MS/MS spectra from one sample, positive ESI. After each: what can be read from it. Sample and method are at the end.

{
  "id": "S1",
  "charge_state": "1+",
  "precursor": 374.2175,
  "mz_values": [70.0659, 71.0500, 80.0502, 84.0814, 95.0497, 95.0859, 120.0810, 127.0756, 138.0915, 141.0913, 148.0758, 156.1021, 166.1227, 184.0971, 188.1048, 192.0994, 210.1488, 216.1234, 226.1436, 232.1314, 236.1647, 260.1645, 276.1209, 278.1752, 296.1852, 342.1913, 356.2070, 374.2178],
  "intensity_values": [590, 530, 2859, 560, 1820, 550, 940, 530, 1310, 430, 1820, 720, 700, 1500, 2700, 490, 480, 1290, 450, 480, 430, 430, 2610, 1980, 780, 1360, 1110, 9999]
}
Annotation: Likely formula C18H31NO7 ([M+H]+, ion C18H32NO7+). Energy setting: 27.5.
Annotated peaks: 70.0659 = C4H8N+; 71.0500 = C4H7O+; 80.0502 = C5H6N+; 84.0814 = C5H10N+; 95.0497 = C6H7O+; 95.0859 = C7H11+; 120.0810 = C8H10N+; 127.0756 = C7H11O2+; 138.0915 = C8H12NO+; 141.0913 = C8H13O2+; 148.0758 = C9H10NO+; 156.1021 = C8H14NO2+; 166.1227 = C10H16NO+; 184.0971 = C9H14NO3+; 210.1488 = C12H20NO2+; 216.1234 = C10H18NO4+; 226.1436 = C12H20NO3+; 236.1647 = C14H22NO2+; 260.1645 = C16H22NO2+; 278.1752 = C16H24NO3+; 296.1852 = C16H26NO4+; 342.1913 = C17H28NO6+; 356.2070 = C18H30NO6+; 374.2178 = C18H32NO7+ precursor

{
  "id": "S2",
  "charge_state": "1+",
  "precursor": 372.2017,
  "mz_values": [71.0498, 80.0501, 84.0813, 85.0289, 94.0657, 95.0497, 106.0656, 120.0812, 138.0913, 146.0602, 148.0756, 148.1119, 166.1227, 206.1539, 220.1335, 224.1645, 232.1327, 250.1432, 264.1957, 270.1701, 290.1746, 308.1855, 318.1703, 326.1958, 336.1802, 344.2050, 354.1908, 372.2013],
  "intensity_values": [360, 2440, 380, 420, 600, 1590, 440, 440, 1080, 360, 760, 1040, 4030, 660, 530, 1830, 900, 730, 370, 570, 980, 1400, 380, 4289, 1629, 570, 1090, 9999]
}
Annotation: The ion is C18H30NO7+. Energy setting: 27.5.
Annotated peaks: 71.0498 = C4H7O+; 80.0501 = C5H6N+; 84.0813 = C5H10N+; 85.0289 = C4H5O2+; 94.0657 = C6H8N+; 95.0497 = C6H7O+; 106.0656 = C7H8N+; 120.0812 = C8H10N+; 138.0913 = C8H12NO+; 146.0602 = C9H8NO+; 148.0756 = C9H10NO+; 148.1119 = C10H14N+; 166.1227 = C10H16NO+; 206.1539 = C13H20NO+; 220.1335 = C13H18NO2+; 224.1645 = C13H22NO2+; 250.1432 = C14H20NO3+; 264.1957 = C16H26NO2+; 270.1701 = C14H24NO4+; 290.1746 = C17H24NO3+; 308.1855 = C17H26NO4+; 318.1703 = C18H24NO4+; 326.1958 = C17H28NO5+; 336.1802 = C18H26NO5+; 354.1908 = C18H28NO6+; 372.2013 = C18H30NO7+ precursor

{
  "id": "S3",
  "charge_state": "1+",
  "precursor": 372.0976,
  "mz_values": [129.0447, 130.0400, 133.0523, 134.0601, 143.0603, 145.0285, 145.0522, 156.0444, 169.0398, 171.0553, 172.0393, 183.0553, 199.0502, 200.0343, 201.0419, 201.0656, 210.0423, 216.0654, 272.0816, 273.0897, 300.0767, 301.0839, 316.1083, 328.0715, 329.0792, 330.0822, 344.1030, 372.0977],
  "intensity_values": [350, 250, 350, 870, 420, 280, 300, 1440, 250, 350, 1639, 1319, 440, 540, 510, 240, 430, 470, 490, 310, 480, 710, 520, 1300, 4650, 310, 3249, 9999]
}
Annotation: Likely formula C21H13N3O4 ([M+H]+, ion C21H14N3O4+). Energy setting: 27.5.
Annotated peaks: 129.0447 = C8H5N2+; 130.0400 = C7H4N3+; 143.0603 = C9H7N2+; 145.0285 = C9H5O2+; 156.0444 = C10H6NO+; 171.0553 = C10H7N2O+; 172.0393 = C10H6NO2+; 183.0553 = C11H7N2O+; 199.0502 = C11H7N2O2+; 200.0343 = C11H6NO3+; 201.0419 = C11H7NO3+•; 201.0656 = C11H9N2O2+; 272.0816 = C17H10N3O+; 300.0767 = C18H10N3O2+; 301.0839 = C18H11N3O2+•; 316.1083 = C19H14N3O2+; 328.0715 = C19H10N3O3+; 329.0792 = C19H11N3O3+•; 344.1030 = C20H14N3O3+; 372.0977 = C21H14N3O4+ precursor

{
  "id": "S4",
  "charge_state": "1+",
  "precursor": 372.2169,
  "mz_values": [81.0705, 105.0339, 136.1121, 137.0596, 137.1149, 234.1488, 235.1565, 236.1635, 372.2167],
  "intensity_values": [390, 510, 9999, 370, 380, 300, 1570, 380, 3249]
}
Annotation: Best ion formula, uncertain: C22H30NO4+. Energy setting: 27.5.
Annotated peaks: 105.0339 = C7H5O+; 136.1121 = C9H14N+; 235.1565 = C14H21NO2+•; 372.2167 = C22H30NO4+ precursor

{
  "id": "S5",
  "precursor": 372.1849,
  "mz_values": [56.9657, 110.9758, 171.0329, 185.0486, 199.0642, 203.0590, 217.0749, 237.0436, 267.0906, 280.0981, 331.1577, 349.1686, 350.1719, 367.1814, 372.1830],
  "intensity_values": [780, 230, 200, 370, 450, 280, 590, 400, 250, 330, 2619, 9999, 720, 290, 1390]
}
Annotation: No confident match or formula. Energy setting: 27.5.

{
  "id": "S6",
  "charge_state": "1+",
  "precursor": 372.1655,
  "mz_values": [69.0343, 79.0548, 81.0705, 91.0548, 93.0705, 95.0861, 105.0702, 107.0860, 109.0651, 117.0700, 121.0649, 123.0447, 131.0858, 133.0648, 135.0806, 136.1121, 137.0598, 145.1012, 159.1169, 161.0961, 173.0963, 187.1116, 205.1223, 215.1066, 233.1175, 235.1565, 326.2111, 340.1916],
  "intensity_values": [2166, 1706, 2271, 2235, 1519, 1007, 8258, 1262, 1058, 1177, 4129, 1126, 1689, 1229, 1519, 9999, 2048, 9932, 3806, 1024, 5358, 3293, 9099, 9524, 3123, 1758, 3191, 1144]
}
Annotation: The ion is C17H26NO8+. Energy setting: 27.5.
Annotated peaks: 69.0343 = C4H5O+; 79.0548 = C6H7+; 81.0705 = C6H9+; 91.0548 = C7H7+; 93.0705 = C7H9+; 95.0861 = C7H11+; 105.0702 = C8H9+; 107.0860 = C8H11+; 109.0651 = C7H9O+; 117.0700 = C9H9+; 121.0649 = C8H9O+; 123.0447 = C7H7O2+; 131.0858 = C10H11+; 133.0648 = C9H9O+; 135.0806 = C9H11O+; 137.0598 = C8H9O2+; 145.1012 = C11H13+; 159.1169 = C12H15+; 161.0961 = C11H13O+; 173.0963 = C12H13O+; 187.1116 = C13H15O+; 205.1223 = C13H17O2+; 215.1066 = C14H15O2+; 233.1175 = C14H17O3+; 235.1565 = C14H21NO2+•

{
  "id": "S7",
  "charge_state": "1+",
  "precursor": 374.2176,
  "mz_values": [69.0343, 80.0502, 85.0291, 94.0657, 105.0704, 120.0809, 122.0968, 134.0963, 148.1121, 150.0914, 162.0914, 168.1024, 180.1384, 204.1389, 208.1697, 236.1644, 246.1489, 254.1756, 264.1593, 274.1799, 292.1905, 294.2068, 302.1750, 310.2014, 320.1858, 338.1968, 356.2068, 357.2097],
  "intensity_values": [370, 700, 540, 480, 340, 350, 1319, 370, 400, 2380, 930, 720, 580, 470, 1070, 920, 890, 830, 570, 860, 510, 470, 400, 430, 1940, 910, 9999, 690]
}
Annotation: Likely formula C18H31NO7 ([M+H]+, ion C18H32NO7+). Energy setting: 27.5.
Annotated peaks: 80.0502 = C5H6N+; 85.0291 = C4H5O2+; 94.0657 = C6H8N+; 122.0968 = C8H12N+; 148.1121 = C10H14N+; 150.0914 = C9H12NO+; 162.0914 = C10H12NO+; 168.1024 = C9H14NO2+; 180.1384 = C11H18NO+; 204.1389 = C13H18NO+; 208.1697 = C13H22NO+; 236.1644 = C14H22NO2+; 246.1489 = C15H20NO2+; 254.1756 = C14H24NO3+; 264.1593 = C15H22NO3+; 274.1799 = C17H24NO2+; 292.1905 = C17H26NO3+; 294.2068 = C17H28NO3+; 302.1750 = C18H24NO3+; 310.2014 = C17H28NO4+; 320.1858 = C18H26NO4+; 338.1968 = C18H28NO5+; 356.2068 = C18H30NO6+

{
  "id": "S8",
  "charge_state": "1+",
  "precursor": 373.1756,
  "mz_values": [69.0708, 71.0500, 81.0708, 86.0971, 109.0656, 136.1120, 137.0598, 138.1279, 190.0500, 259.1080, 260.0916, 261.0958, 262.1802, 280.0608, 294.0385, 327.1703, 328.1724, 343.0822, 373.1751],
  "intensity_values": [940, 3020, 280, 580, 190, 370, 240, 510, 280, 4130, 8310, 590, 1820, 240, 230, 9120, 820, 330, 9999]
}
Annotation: Likely formula C20H24N2O5 ([M+H]+, ion C20H25N2O5+). Energy setting: 27.5.
Annotated peaks: 69.0708 = C5H9+; 71.0500 = C4H7O+; 86.0971 = C5H12N+; 136.1120 = C9H14N+; 138.1279 = C9H16N+; 259.1080 = C14H15N2O3+; 260.0916 = C14H14NO4+; 327.1703 = C19H23N2O3+; 373.1751 = C20H25N2O5+ precursor
Candidates for C20H24N2O5 [M+H]+, with the chance of each: CCC(C)C(NC(=O)c1cn(CC)c2cc3c(cc2c1=O)OCC3)C(=O)O (in silico) (19%); other (81%)

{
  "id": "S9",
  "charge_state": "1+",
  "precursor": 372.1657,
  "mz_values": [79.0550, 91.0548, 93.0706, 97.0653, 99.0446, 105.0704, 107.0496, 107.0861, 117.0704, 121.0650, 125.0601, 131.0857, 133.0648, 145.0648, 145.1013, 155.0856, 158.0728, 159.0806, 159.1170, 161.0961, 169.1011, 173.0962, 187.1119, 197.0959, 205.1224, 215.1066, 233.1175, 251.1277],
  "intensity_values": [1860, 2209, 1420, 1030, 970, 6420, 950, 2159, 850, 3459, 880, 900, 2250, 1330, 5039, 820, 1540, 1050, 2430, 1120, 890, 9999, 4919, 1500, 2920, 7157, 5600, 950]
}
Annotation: Likely formula C17H22O8 ([M+NH4]+, ion C17H26NO8+). Energy setting: 27.5.
Annotated peaks: 79.0550 = C6H7+; 91.0548 = C7H7+; 93.0706 = C7H9+; 97.0653 = C6H9O+; 99.0446 = C5H7O2+; 105.0704 = C8H9+; 107.0496 = C7H7O+; 107.0861 = C8H11+; 117.0704 = C9H9+; 121.0650 = C8H9O+; 125.0601 = C7H9O2+; 131.0857 = C10H11+; 133.0648 = C9H9O+; 145.0648 = C10H9O+; 145.1013 = C11H13+; 155.0856 = C12H11+; 158.0728 = C11H10O+•; 159.0806 = C11H11O+; 159.1170 = C12H15+; 161.0961 = C11H13O+; 169.1011 = C13H13+; 173.0962 = C12H13O+; 187.1119 = C13H15O+; 197.0959 = C14H13O+; 205.1224 = C13H17O2+; 215.1066 = C14H15O2+; 233.1175 = C14H17O3+; 251.1277 = C14H19O4+

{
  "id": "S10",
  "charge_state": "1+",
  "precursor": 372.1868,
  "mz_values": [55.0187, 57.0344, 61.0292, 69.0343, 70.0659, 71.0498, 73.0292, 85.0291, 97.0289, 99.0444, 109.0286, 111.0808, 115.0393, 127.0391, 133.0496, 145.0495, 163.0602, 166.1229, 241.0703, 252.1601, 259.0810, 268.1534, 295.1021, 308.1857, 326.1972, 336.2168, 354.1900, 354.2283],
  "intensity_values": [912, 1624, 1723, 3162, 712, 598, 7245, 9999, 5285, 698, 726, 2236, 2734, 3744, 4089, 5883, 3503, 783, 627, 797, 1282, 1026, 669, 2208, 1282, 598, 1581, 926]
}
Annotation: Likely formula C14H26O10 ([M+NH4]+, ion C14H30NO10+). Likely class: Organooxygen compounds. Energy setting: 27.5.
Annotated peaks: 55.0187 = C3H3O+; 57.0344 = C3H5O+; 61.0292 = C2H5O2+; 69.0343 = C4H5O+; 71.0498 = C4H7O+; 73.0292 = C3H5O2+; 85.0291 = C4H5O2+; 97.0289 = C5H5O2+; 99.0444 = C5H7O2+; 109.0286 = C6H5O2+; 111.0808 = C7H11O+; 115.0393 = C5H7O3+; 127.0391 = C6H7O3+; 133.0496 = C5H9O4+; 145.0495 = C6H9O4+; 163.0602 = C6H11O5+; 166.1229 = C10H16NO+; 241.0703 = C11H13O6+; 259.0810 = C11H15O7+; 295.1021 = C11H19O9+
Candidates for C14H26O10 [M+NH4]+, with the chance of each: CCCOC1OC(COC2OCC(O)C(O)C2O)C(O)C(O)C1O (25%); CC(C)OC1OC(COC2OCC(O)C(O)C2O)C(O)C(O)C1O (4%); other (71%)

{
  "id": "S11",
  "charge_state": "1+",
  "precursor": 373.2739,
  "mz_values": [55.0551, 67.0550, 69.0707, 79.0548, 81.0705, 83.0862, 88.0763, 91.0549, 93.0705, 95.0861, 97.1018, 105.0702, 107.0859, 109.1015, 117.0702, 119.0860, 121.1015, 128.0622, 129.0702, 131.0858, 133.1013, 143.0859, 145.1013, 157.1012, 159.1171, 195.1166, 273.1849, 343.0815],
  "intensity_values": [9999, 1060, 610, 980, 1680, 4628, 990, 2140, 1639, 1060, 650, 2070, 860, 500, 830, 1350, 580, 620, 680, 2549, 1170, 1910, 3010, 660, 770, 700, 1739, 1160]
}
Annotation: The ion is C24H37O3+. Energy setting: 27.5.
Annotated peaks: 55.0551 = C4H7+; 67.0550 = C5H7+; 69.0707 = C5H9+; 79.0548 = C6H7+; 81.0705 = C6H9+; 83.0862 = C6H11+; 91.0549 = C7H7+; 93.0705 = C7H9+; 95.0861 = C7H11+; 97.1018 = C7H13+; 105.0702 = C8H9+; 107.0859 = C8H11+; 109.1015 = C8H13+; 117.0702 = C9H9+; 119.0860 = C9H11+; 121.1015 = C9H13+; 129.0702 = C10H9+; 131.0858 = C10H11+; 133.1013 = C10H13+; 143.0859 = C11H11+; 145.1013 = C11H13+; 157.1012 = C12H13+; 159.1171 = C12H15+; 195.1166 = C15H15+; 273.1849 = C18H25O2+

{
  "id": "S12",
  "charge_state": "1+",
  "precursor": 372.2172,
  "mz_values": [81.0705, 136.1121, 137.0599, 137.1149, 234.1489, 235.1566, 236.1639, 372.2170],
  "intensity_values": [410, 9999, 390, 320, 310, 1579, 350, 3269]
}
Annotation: Best ion formula, uncertain: C22H30NO4+. Energy setting: 27.5.
Annotated peaks: 81.0705 = C6H9+; 136.1121 = C9H14N+; 235.1566 = C14H21NO2+•; 372.2170 = C22H30NO4+ precursor

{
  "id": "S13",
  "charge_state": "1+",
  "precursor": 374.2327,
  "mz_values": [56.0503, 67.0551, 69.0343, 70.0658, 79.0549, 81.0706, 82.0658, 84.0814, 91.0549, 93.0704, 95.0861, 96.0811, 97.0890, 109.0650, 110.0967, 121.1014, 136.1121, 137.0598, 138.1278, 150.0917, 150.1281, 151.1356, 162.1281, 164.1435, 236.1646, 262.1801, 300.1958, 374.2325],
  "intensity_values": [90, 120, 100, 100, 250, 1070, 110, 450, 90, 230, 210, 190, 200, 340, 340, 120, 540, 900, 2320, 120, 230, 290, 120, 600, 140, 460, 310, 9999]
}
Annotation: Likely formula C22H31NO4 ([M+H]+, ion C22H32NO4+). Energy setting: 27.5.
Annotated peaks: 67.0551 = C5H7+; 69.0343 = C4H5O+; 70.0658 = C4H8N+; 79.0549 = C6H7+; 81.0706 = C6H9+; 82.0658 = C5H8N+; 84.0814 = C5H10N+; 93.0704 = C7H9+; 95.0861 = C7H11+; 96.0811 = C6H10N+; 109.0650 = C7H9O+; 110.0967 = C7H12N+; 121.1014 = C9H13+; 136.1121 = C9H14N+; 137.0598 = C8H9O2+; 138.1278 = C9H16N+; 150.0917 = C9H12NO+; 150.1281 = C10H16N+; 162.1281 = C11H16N+; 164.1435 = C11H18N+; 236.1646 = C14H22NO2+; 262.1801 = C16H24NO2+; 300.1958 = C19H26NO2+; 374.2325 = C22H32NO4+ precursor

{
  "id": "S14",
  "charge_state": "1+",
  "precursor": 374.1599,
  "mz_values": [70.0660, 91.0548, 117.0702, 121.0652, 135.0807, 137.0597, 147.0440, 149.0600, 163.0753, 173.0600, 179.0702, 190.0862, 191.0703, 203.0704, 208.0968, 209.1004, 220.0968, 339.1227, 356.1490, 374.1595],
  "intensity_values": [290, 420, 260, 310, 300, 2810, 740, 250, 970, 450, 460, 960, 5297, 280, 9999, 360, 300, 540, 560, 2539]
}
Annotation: The ion is C20H24NO6+. Energy setting: 27.5.
Annotated peaks: 91.0548 = C7H7+; 137.0597 = C8H9O2+; 147.0440 = C9H7O2+; 163.0753 = C10H11O2+; 173.0600 = C11H9O2+; 179.0702 = C10H11O3+; 190.0862 = C11H12NO2+; 191.0703 = C11H11O3+; 208.0968 = C11H14NO3+; 339.1227 = C20H19O5+; 356.1490 = C20H22NO5+; 374.1595 = C20H24NO6+ precursor

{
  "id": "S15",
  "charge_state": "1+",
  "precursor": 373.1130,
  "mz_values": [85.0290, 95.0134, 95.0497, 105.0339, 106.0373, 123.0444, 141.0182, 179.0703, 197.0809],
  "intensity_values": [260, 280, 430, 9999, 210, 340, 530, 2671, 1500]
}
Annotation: [M+H]+ of 6-(3-benzoyloxy-2-hydroxypropoxy)-3,4,5-trihydroxyoxane-2-carboxylic acid (C16H20O10); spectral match. O=C(OCC(O)COC1OC(C(=O)O)C(O)C(O)C1O)c1ccccc1 Regioisomers cannot be ruled out by MS2. Energy setting: 27.5.
Annotated peaks: 85.0290 = C4H5O2+; 95.0134 = C5H3O2+; 95.0497 = C6H7O+; 105.0339 = C7H5O+; 123.0444 = C7H7O2+; 141.0182 = C6H5O4+; 179.0703 = C10H11O3+; 197.0809 = C10H13O4+

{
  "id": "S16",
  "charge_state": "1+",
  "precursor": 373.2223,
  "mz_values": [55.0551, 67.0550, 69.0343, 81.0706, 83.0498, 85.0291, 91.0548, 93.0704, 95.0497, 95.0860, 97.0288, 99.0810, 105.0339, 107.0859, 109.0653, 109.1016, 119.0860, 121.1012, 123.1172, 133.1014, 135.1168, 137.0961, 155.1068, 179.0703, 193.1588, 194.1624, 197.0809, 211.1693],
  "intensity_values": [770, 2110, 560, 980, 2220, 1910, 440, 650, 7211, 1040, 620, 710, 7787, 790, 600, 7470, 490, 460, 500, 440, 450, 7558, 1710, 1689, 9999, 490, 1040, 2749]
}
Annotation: Likely formula C19H32O7 ([M+H]+, ion C19H33O7+). Energy setting: 27.5.
Annotated peaks: 55.0551 = C4H7+; 67.0550 = C5H7+; 69.0343 = C4H5O+; 81.0706 = C6H9+; 83.0498 = C5H7O+; 85.0291 = C4H5O2+; 91.0548 = C7H7+; 93.0704 = C7H9+; 95.0497 = C6H7O+; 95.0860 = C7H11+; 97.0288 = C5H5O2+; 99.0810 = C6H11O+; 105.0339 = C7H5O+; 107.0859 = C8H11+; 109.0653 = C7H9O+; 109.1016 = C8H13+; 119.0860 = C9H11+; 121.1012 = C9H13+; 123.1172 = C9H15+; 133.1014 = C10H13+; 135.1168 = C10H15+; 137.0961 = C9H13O+; 155.1068 = C9H15O2+; 179.0703 = C10H11O3+; 193.1588 = C13H21O+; 197.0809 = C10H13O4+; 211.1693 = C13H23O2+

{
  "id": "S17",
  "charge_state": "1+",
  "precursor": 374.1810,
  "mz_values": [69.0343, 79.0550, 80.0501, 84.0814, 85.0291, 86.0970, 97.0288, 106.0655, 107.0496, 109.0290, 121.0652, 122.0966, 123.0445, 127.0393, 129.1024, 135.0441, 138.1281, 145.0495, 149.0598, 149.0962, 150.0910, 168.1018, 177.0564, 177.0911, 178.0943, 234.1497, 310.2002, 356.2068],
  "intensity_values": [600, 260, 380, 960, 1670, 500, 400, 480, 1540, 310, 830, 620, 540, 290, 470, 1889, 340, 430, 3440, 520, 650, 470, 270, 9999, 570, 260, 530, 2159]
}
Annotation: Likely formula C17H24O8 ([M+NH4]+, ion C17H28NO8+). Energy setting: 27.5.
Annotated peaks: 69.0343 = C4H5O+; 85.0291 = C4H5O2+; 97.0288 = C5H5O2+; 107.0496 = C7H7O+; 121.0652 = C8H9O+; 123.0445 = C7H7O2+; 135.0441 = C8H7O2+; 145.0495 = C6H9O4+; 149.0598 = C9H9O2+; 149.0962 = C10H13O+; 150.0910 = C9H12NO+; 168.1018 = C9H14NO2+; 177.0911 = C11H13O2+
Candidates for C17H24O8 [M+NH4]+, with the chance of each: Gliomastin E 1-O-glucopyranoside, CC1(C)c2c(O)ccc(OC3OC(CO)C(O)C(O)C3O)c2CC1O (7%); feroxin A, CC1CC(OC2OC(CO)C(O)C(O)C2O)Cc2cc(O)cc(O)c21 (4%); other (89%)

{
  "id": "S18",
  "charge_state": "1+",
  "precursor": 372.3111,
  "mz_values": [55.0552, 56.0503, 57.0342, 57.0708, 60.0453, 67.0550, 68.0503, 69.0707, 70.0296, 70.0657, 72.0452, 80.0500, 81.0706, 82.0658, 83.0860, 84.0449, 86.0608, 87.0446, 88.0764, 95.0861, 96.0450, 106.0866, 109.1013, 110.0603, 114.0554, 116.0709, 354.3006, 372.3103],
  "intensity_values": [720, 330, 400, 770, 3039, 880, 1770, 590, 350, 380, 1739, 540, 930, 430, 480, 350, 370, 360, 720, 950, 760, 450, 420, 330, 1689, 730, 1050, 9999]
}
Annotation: The ion is C21H42NO4+. Energy setting: 27.5.
Annotated peaks: 55.0552 = C4H7+; 56.0503 = C3H6N+; 57.0342 = C3H5O+; 57.0708 = C4H9+; 60.0453 = C2H6NO+; 67.0550 = C5H7+; 68.0503 = C4H6N+; 69.0707 = C5H9+; 70.0296 = C3H4NO+; 70.0657 = C4H8N+; 72.0452 = C3H6NO+; 80.0500 = C5H6N+; 81.0706 = C6H9+; 82.0658 = C5H8N+; 83.0860 = C6H11+; 84.0449 = C4H6NO+; 86.0608 = C4H8NO+; 87.0446 = C4H7O2+; 88.0764 = C4H10NO+; 95.0861 = C7H11+; 96.0450 = C5H6NO+; 106.0866 = C4H12NO2+; 109.1013 = C8H13+; 110.0603 = C6H8NO+; 114.0554 = C5H8NO2+; 116.0709 = C5H10NO2+; 354.3006 = C21H40NO3+; 372.3103 = C21H42NO4+ precursor

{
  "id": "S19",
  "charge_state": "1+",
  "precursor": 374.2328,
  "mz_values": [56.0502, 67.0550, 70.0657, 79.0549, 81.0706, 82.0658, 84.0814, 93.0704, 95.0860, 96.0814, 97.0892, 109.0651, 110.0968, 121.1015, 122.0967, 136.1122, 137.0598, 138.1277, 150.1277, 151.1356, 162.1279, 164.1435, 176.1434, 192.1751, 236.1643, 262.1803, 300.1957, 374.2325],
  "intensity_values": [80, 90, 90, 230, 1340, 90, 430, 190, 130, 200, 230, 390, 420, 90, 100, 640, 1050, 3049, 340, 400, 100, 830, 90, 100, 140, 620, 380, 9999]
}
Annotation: Likely formula C22H31NO4 ([M+H]+, ion C22H32NO4+). Energy setting: 27.5.
Annotated peaks: 79.0549 = C6H7+; 81.0706 = C6H9+; 84.0814 = C5H10N+; 93.0704 = C7H9+; 95.0860 = C7H11+; 96.0814 = C6H10N+; 109.0651 = C7H9O+; 110.0968 = C7H12N+; 136.1122 = C9H14N+; 137.0598 = C8H9O2+; 138.1277 = C9H16N+; 150.1277 = C10H16N+; 164.1435 = C11H18N+; 236.1643 = C14H22NO2+; 262.1803 = C16H24NO2+; 300.1957 = C19H26NO2+; 374.2325 = C22H32NO4+ precursor

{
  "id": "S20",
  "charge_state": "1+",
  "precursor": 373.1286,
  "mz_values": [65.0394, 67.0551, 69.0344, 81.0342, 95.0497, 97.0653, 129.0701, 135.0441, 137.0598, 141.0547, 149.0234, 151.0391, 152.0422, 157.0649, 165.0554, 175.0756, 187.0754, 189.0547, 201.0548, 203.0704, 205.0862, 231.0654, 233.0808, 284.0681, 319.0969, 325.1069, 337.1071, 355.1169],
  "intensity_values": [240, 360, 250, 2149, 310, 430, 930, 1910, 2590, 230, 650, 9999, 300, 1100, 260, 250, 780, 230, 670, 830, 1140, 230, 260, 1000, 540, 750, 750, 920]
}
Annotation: The ion is C20H21O7+. Energy setting: 27.5.
Annotated peaks: 81.0342 = C5H5O+; 97.0653 = C6H9O+; 129.0701 = C10H9+; 135.0441 = C8H7O2+; 137.0598 = C8H9O2+; 149.0234 = C8H5O3+; 151.0391 = C8H7O3+; 157.0649 = C11H9O+; 187.0754 = C12H11O2+; 201.0548 = C12H9O3+; 203.0704 = C12H11O3+; 205.0862 = C12H13O3+; 284.0681 = C16H12O5+•; 319.0969 = C20H15O4+; 325.1069 = C19H17O5+; 337.1071 = C20H17O5+; 355.1169 = C20H19O6+

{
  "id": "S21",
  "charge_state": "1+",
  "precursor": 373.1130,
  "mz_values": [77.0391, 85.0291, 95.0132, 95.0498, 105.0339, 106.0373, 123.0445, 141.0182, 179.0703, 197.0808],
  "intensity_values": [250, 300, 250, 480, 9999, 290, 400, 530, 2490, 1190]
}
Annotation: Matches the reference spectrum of 6-(3-benzoyloxy-2-hydroxypropoxy)-3,4,5-trihydroxyoxane-2-carboxylic acid. Formula C16H20O10, ion [M+H]+, structure C1(OCC(O)COC(=O)c2ccccc2)OC(C(=O)O)C(O)C(O)C1O. Isomers are not excluded. Energy setting: 27.5.
Annotated peaks: 77.0391 = C6H5+; 85.0291 = C4H5O2+; 95.0132 = C5H3O2+; 95.0498 = C6H7O+; 105.0339 = C7H5O+; 123.0445 = C7H7O2+; 141.0182 = C6H5O4+; 179.0703 = C10H11O3+; 197.0808 = C10H13O4+

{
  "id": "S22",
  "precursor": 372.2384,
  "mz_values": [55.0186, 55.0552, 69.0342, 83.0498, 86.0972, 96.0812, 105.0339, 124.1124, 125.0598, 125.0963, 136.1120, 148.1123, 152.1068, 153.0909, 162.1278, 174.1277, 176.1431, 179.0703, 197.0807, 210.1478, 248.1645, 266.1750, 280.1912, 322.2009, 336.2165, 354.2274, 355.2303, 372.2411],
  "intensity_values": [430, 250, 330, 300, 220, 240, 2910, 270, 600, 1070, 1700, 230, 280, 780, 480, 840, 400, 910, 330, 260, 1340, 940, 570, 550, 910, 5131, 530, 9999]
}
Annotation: Unassigned. Energy setting: 27.5.

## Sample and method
Source given for the study: Stemona japonica
Instrument: Q Exactive
Title: Reference metabolome of Stemona japonica, several tissues, redundant spectra removed
